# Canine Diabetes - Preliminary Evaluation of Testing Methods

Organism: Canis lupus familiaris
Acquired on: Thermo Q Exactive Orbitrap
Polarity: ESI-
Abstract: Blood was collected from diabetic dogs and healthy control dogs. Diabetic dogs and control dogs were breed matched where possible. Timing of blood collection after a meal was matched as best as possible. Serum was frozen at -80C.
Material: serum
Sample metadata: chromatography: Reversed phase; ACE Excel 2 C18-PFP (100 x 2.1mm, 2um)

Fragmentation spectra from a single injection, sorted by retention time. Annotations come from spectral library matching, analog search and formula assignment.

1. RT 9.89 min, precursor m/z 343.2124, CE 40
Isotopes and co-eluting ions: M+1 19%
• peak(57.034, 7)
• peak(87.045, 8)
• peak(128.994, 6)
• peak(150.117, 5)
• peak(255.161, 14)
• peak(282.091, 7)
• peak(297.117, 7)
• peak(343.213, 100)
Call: Ion formula C18H31O6-; adduct and structure open.
Peak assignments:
m/z 57.034 C3H5O-
m/z 87.045 C4H7O2-
m/z 255.161 C14H23O4-
m/z 343.213 precursor

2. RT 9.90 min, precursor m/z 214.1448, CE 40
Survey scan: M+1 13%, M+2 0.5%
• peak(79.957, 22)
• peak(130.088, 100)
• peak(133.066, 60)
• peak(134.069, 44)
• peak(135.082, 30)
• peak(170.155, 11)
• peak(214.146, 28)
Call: Ion C11H20NO3-, likely [M-H]- of C11H21NO3; structure open.
Peak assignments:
m/z 130.088 C6H12NO2-
m/z 133.066 C9H9O-
m/z 135.082 C9H11O-
m/z 170.155 C10H20NO-
m/z 214.146 precursor

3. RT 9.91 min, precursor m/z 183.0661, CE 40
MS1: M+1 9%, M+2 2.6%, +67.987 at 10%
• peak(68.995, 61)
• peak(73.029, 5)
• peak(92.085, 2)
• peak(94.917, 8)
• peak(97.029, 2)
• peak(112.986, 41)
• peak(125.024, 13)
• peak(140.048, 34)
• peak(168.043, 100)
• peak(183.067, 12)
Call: Ion C9H11O4-, likely [M-H]- of C9H12O4; structure open. Likely class: Organooxygen compounds.
Peak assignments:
m/z 73.029 C3H5O2-
m/z 125.024 C6H5O3-
m/z 140.048 C7H8O3-•
m/z 168.043 C8H8O4-•
m/z 183.067 precursor
Structure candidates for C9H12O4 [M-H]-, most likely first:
COC1=C(O)C(=O)C(C)C(C)C1=O (in silico) (5%)
2,3-dimethoxy-5-methylcyclohex-2-ene-1,4-dione, COC1=C(OC)C(=O)C(C)CC1=O (4%)
COC1=C(O)C(=O)CC(C)(C)C1=O (in silico) (3%)
other (88%)

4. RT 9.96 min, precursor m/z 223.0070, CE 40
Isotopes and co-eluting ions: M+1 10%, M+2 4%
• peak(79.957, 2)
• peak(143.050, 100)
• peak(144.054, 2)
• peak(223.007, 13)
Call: Ion C10H7O4S-, likely [M-H]- of C10H8O4S; structure open.
Peak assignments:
m/z 143.050 C10H7O-
m/z 223.007 precursor
Structure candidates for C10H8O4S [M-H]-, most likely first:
2-naphthyl sulfate, O=S(=O)(O)Oc1ccc2ccccc2c1 (19%)
naphthalen-1-yl hydrogen sulfate, O=S(=O)(O)Oc1cccc2ccccc12 (9%)
other (72%)

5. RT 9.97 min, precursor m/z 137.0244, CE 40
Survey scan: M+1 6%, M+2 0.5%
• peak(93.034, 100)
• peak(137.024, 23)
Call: Ion C7H5O3-, likely [M-H]- of C7H6O3; structure open.
Peak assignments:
m/z 93.034 C6H5O-
m/z 137.024 precursor
Structure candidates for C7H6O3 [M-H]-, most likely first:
Salicylic acid, O=C(O)c1ccccc1O (18%)
4-Hydroxybenzoic acid, O=C(O)c1ccc(O)cc1 (18%)
3-hydroxybenzoic acid, O=C(O)c1cccc(O)c1 (5%)
other (59%)

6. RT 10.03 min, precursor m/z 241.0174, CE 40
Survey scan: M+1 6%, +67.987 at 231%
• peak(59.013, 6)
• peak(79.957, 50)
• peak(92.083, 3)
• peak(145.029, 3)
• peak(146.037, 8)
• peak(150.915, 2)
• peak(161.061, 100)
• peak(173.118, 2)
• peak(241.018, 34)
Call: Ion C10H9O5S-, likely [M-H]- of C10H10O5S; structure open.
Peak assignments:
m/z 59.013 C2H3O2-
m/z 161.061 C10H9O2-
m/z 241.018 precursor

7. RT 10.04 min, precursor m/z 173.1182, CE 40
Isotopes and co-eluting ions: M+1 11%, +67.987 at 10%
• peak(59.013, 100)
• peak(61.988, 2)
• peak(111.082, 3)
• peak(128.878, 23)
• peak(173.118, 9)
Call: Ion formula C9H17O3-; adduct and structure open.
Peak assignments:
m/z 59.013 C2H3O2-
m/z 173.118 precursor

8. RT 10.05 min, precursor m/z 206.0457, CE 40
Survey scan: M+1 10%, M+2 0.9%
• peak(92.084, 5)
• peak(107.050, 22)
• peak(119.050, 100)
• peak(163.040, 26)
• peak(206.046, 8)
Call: Ion formula C10H8NO4-; adduct and structure open.
Peak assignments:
m/z 107.050 C7H7O-
m/z 119.050 C8H7O-
m/z 163.040 C9H7O3-
m/z 206.046 precursor

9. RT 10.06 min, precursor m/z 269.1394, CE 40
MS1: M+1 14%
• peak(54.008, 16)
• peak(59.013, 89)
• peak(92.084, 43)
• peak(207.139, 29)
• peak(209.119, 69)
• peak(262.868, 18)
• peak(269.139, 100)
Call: Ion formula C14H21O5-; adduct and structure open.
Peak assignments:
m/z 59.013 C2H3O2-
m/z 207.139 C13H19O2-
m/z 209.119 C12H17O3-
m/z 269.139 precursor

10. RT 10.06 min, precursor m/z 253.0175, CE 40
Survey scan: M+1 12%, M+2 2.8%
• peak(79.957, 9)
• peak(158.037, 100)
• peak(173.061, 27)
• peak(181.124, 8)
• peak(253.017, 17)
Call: Ion C11H9O5S-, likely [M-H]- of C11H10O5S; structure open.
Peak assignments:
m/z 158.037 C10H6O2-•
m/z 173.061 C11H9O2-
m/z 253.017 precursor

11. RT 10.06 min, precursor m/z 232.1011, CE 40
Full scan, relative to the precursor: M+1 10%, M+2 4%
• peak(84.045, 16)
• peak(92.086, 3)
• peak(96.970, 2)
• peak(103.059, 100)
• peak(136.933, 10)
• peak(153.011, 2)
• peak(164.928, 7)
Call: Ion C10H18NO3S-, likely [M-H]- of C10H19NO3S; structure open.
Peak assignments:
m/z 84.045 C4H6NO-
m/z 103.059 C5H11S-
Structure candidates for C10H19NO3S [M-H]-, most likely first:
2-acetamido-3-(3-methylbutylsulfanyl)propanoic acid, CC(=O)NC(CSCCC(C)C)C(=O)O (5%)
2-acetamido-3-(2-methylbutylsulfanyl)propanoic acid, CCC(C)CSCC(NC(C)=O)C(=O)O (4%)
2-acetamido-3-pentylsulfanylpropanoic acid, CCCCCSCC(NC(C)=O)C(=O)O (3%)
other (88%)

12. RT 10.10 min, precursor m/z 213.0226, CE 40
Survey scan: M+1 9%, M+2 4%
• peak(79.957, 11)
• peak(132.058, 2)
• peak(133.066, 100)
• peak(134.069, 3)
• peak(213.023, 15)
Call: Ion C9H9O4S-, likely [M-H]- of C9H10O4S; structure open.
Peak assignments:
m/z 133.066 C9H9O-
m/z 213.023 precursor
Structure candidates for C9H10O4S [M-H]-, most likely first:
(4-prop-1-enylphenyl) hydrogen sulfate, CC=Cc1ccc(OS(=O)(=O)O)cc1 (in silico) (13%)
other (87%)

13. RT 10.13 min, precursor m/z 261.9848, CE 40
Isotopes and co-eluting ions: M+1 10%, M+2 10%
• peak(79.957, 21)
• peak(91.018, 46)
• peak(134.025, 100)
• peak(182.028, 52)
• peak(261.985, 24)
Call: Ion C8H8NO5S2-, likely [M-H]- of C8H9NO5S2; structure open.
Peak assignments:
m/z 134.025 C7H4NO2-
m/z 182.028 C8H8NO2S-
m/z 261.985 precursor
Structure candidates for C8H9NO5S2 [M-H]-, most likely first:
CSC(=N)c1ccc(OS(=O)(=O)O)cc1O (in silico) (15%)
other (85%)

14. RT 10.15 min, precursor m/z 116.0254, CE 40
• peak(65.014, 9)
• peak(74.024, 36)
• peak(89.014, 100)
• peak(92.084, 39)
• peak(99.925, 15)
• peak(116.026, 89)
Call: Ion C6H2N3-, likely [M-H]- of C6H3N3; structure open.
Structure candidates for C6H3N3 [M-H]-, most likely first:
prop-1-ene-1,1,3-tricarbonitrile, N#CCC=C(C#N)C#N (10%)
1H-pyrrole-3,4-dicarbonitrile, N#Cc1c[nH]cc1C#N (4%)
1H-pyrrole-2,3-dicarbonitrile, N#Cc1cc[nH]c1C#N (3%)
other (83%)

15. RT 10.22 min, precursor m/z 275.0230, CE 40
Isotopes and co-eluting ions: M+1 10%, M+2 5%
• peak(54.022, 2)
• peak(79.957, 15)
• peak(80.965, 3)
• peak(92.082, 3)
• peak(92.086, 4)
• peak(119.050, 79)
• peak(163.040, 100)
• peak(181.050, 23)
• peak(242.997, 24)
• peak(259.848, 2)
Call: Ion C10H11O7S-, likely [M-H]- of C10H12O7S; structure open.
Peak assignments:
m/z 119.050 C8H7O-
m/z 163.040 C9H7O3-
m/z 181.050 C9H9O4-
m/z 242.997 C9H7O6S-

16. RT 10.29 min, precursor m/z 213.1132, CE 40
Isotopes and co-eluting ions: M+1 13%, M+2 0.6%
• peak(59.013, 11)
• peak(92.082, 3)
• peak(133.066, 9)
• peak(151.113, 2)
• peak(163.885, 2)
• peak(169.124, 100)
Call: Ion C11H17O4-, likely [M-H]- of C11H18O4; structure open.
Peak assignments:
m/z 59.013 C2H3O2-
m/z 133.066 C9H9O-
m/z 169.124 C10H17O2-

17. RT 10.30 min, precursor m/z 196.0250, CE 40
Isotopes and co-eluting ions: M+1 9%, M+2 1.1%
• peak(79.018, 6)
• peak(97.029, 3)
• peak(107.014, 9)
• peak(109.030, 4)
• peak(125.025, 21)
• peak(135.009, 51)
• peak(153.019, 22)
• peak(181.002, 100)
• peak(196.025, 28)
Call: Ion formula C8H6NO5-; adduct and structure open.
Peak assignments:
m/z 79.018 C5H3O-
m/z 109.030 C6H5O2-
m/z 125.025 C6H5O3-
m/z 153.019 C7H5O4-
m/z 196.025 precursor

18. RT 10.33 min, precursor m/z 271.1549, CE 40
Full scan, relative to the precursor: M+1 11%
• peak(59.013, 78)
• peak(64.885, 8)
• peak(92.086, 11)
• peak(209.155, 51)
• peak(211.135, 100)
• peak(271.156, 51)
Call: Ion formula C14H23O5-; adduct and structure open.
Peak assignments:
m/z 59.013 C2H3O2-
m/z 209.155 C13H21O2-
m/z 211.135 C12H19O3-
m/z 271.156 precursor

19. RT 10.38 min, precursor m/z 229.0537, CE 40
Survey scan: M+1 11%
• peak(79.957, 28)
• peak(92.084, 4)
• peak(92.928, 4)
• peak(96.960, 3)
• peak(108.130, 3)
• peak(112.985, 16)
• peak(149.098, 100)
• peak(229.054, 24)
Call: Ion C10H13O4S-, likely [M-H]- of C10H14O4S; structure open.
Peak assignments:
m/z 149.098 C10H13O-
m/z 229.054 precursor
Structure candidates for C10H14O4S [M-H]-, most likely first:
thymol sulfate, Cc1ccc(C(C)C)c(OS(=O)(=O)O)c1 (7%)
(2-methyl-5-propan-2-ylphenyl) hydrogen sulfate, Cc1ccc(C(C)C)cc1OS(=O)(=O)O (4%)
other (89%)

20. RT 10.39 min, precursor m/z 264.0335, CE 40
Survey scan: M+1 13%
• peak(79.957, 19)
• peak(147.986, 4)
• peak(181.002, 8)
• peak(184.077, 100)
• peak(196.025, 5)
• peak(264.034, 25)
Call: Ion C12H10NO4S-, likely [M-H]- of C12H11NO4S; structure open.
Peak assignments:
m/z 184.077 C12H10NO-
m/z 264.034 precursor

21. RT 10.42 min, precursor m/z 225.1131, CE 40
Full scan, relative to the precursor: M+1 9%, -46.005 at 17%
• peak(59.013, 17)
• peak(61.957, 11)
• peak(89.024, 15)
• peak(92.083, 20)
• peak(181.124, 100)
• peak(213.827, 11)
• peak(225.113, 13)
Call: Ion formula C12H17O4-; adduct and structure open.
Peak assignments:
m/z 59.013 C2H3O2-
m/z 89.024 C3H5O3-
m/z 181.124 C11H17O2-
m/z 225.113 precursor

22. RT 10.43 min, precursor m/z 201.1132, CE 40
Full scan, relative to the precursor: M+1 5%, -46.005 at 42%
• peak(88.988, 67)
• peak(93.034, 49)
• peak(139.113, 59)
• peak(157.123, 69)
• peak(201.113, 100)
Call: Ion formula C10H17O4-; adduct and structure open. Likely class: Fatty Acyls.
Peak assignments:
m/z 88.988 C2HO4-
m/z 93.034 C6H5O-
m/z 139.113 C9H15O-
m/z 157.123 C9H17O2-
m/z 201.113 precursor

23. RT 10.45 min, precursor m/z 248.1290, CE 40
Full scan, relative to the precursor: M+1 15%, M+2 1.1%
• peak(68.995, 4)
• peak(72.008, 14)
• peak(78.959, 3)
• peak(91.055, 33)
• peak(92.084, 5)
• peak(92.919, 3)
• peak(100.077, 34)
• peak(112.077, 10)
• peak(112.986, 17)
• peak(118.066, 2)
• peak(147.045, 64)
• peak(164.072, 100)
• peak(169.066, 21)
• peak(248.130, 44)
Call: [M-H]- of C14H19NO3. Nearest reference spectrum 2-pentanamido-3-phenylpropanoic acid, CCCCC(=O)NC(Cc1ccccc1)C(=O)O; the fit is partial, so an isomer is as likely.
Peak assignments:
m/z 72.008 C2H2NO2-
m/z 91.055 C7H7-
m/z 100.077 C5H10NO-
m/z 112.077 C6H10NO-
m/z 147.045 C9H7O2-
m/z 164.072 C9H10NO2-
m/z 248.130 precursor

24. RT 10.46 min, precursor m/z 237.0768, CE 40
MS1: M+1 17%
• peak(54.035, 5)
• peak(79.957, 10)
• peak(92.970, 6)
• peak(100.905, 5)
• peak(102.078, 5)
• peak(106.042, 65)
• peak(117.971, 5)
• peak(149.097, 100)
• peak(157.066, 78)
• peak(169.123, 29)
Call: Ion formula C12H13O5-; adduct and structure open.
Peak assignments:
m/z 106.042 C7H6O-•
m/z 149.097 C10H13O-
m/z 157.066 C11H9O-

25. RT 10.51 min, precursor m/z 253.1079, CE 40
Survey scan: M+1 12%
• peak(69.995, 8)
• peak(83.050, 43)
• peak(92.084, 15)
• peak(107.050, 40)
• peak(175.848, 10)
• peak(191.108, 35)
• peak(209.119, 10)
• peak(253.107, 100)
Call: Ion C13H17O5-, likely [M-H]- of C13H18O5; structure open.
Peak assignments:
m/z 83.050 C5H7O-
m/z 107.050 C7H7O-
m/z 191.108 C12H15O2-
m/z 209.119 C12H17O3-
m/z 253.107 precursor

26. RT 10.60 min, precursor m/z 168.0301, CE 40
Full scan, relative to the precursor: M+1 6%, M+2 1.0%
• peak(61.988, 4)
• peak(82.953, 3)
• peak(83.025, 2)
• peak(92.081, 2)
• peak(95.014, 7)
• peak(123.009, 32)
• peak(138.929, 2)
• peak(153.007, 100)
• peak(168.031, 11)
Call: Ion C7H6NO4-, likely [M-H]- of C7H7NO4; structure open.
Peak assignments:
m/z 95.014 C5H3O2-
m/z 168.031 precursor
Structure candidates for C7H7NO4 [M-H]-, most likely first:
2-Methoxy-4-nitrophenol, COc1cc([N+](=O)[O-])ccc1O (8%)
2-Methoxy-5-nitrophenol, COc1ccc([N+](=O)[O-])cc1O (7%)
other (85%)

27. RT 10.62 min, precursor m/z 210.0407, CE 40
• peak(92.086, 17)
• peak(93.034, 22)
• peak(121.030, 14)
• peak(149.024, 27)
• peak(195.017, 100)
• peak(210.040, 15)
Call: Ion C9H8NO5-, likely [M-H]- of C9H9NO5; structure open.
Peak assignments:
m/z 93.034 C6H5O-
m/z 121.030 C7H5O2-
m/z 149.024 C8H5O3-
m/z 195.017 C8H5NO5-•
m/z 210.040 precursor
Structure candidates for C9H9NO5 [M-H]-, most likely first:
3-methoxy-5-[(E)-2-nitroethenyl]benzene-1,2-diol, COc1cc(C=C[N+](=O)[O-])cc(O)c1O (43%)
Nitroapocynin, COc1cc(C(C)=O)cc([N+](=O)[O-])c1O (5%)
other (52%)

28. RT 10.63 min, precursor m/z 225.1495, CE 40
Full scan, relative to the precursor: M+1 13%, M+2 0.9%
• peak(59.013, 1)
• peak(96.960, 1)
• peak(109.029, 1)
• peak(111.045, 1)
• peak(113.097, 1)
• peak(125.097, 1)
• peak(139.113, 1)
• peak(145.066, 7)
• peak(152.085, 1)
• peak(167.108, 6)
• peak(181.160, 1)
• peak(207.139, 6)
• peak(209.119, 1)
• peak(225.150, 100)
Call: Ion C13H21O3-, likely [M-H]- of C13H22O3; structure open.
Peak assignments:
m/z 59.013 C2H3O2-
m/z 109.029 C6H5O2-
m/z 111.045 C6H7O2-
m/z 113.097 C7H13O-
m/z 125.097 C8H13O-
m/z 139.113 C9H15O-
m/z 145.066 C10H9O-
m/z 152.085 C9H12O2-•
m/z 167.108 C10H15O2-
m/z 181.160 C12H21O-
m/z 207.139 C13H19O2-
m/z 209.119 C12H17O3-
m/z 225.150 precursor

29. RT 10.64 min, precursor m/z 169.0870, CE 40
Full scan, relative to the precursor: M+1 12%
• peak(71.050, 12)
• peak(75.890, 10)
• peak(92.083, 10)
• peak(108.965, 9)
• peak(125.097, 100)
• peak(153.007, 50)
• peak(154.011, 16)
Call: Ion formula C9H13O3-; adduct and structure open.
Peak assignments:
m/z 71.050 C4H7O-
m/z 125.097 C8H13O-

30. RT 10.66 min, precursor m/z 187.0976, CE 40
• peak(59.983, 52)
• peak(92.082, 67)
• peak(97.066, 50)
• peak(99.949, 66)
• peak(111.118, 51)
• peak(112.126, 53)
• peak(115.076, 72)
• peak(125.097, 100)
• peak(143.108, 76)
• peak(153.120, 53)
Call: Ion formula C9H15O4-; adduct and structure open.
Peak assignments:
m/z 97.066 C6H9O-
m/z 115.076 C6H11O2-
m/z 125.097 C8H13O-
m/z 143.108 C8H15O2-

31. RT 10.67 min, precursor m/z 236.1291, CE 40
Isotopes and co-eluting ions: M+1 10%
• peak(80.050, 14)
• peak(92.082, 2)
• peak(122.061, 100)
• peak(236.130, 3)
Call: Ion formula C13H18NO3-; adduct and structure open.
Peak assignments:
m/z 80.050 C5H6N-
m/z 122.061 C7H8NO-
m/z 236.130 precursor

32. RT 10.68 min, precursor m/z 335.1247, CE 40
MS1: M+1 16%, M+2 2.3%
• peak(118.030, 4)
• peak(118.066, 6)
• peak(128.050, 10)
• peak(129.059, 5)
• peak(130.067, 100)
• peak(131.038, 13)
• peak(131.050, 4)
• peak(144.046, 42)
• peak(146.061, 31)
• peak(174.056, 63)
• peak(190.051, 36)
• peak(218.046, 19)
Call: Ion C16H19N2O6-, likely [M-H]- of C16H20N2O6; structure open.
Peak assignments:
m/z 118.030 C7H4NO-
m/z 118.066 C8H8N-
m/z 128.050 C9H6N-
m/z 130.067 C9H8N-
m/z 131.038 C8H5NO-•
m/z 144.046 C9H6NO-
m/z 146.061 C9H8NO-
m/z 174.056 C10H8NO2-
m/z 190.051 C10H8NO3-
m/z 218.046 C11H8NO4-
Structure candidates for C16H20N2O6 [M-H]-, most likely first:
CC(C)(C)OC(=O)NC(CC(=O)c1ccccc1NC=O)C(=O)O (11%)
other (89%)

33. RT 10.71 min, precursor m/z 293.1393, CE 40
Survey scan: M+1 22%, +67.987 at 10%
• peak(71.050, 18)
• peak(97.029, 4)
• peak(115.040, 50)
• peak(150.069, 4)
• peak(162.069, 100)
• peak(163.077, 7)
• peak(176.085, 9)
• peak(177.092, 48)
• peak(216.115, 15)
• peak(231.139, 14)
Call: Ion formula C16H21O5-; adduct and structure open.
Peak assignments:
m/z 71.050 C4H7O-
m/z 97.029 C5H5O2-
m/z 115.040 C5H7O3-
m/z 162.069 C10H10O2-•
m/z 163.077 C10H11O2-
m/z 177.092 C11H13O2-
m/z 216.115 C14H16O2-•
m/z 231.139 C15H19O2-
